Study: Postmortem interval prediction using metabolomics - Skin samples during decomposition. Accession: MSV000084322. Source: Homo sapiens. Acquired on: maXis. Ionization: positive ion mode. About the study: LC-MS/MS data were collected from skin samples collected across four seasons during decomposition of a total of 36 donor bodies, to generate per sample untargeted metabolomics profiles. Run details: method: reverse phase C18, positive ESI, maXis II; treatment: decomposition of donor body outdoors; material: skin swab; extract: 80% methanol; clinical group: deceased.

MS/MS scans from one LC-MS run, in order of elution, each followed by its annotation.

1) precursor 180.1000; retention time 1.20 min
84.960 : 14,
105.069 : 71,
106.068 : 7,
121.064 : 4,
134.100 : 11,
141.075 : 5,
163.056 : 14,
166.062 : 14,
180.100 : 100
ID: Main product ions: 121.064 C8H9O+, 105.069 C8H9+. The ion is C10H14NO2+. (p = 0.92)

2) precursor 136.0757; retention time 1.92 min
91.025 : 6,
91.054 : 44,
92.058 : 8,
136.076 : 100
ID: The ion is C8H10NO+. (p = 1.00)

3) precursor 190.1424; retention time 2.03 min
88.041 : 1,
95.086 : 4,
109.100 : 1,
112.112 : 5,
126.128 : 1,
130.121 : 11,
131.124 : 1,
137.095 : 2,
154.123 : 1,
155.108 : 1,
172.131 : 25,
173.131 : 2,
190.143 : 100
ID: Peaks explained: 172.131 C9H18NO2+, 130.121 C7H16NO+, 112.112 C7H14N+. The ion is C9H20NO3+. (p = 0.99)

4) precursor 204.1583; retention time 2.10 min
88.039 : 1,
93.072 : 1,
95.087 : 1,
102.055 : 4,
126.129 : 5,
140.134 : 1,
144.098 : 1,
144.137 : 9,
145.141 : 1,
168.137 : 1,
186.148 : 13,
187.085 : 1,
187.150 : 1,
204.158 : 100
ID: Fragment formulas: 186.148 C10H20NO2+, 144.137 C8H18NO+, 126.129 C8H16N+, 102.055 C4H8NO2+. The ion is C10H22NO3+. Class: Carboxylic acids and derivatives. (p = 1.00)

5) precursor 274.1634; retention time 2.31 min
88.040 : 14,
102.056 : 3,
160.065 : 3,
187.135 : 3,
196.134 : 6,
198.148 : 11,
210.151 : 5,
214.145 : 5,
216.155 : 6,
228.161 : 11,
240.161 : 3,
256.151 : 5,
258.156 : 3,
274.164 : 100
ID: Assigned ions: 228.161 C12H22NO3+, 198.148 C11H20NO2+, 196.134 C11H18NO2+, 88.040 C3H6NO2+. Best ion formula, uncertain: C13H24NO5+. (p = 0.59)
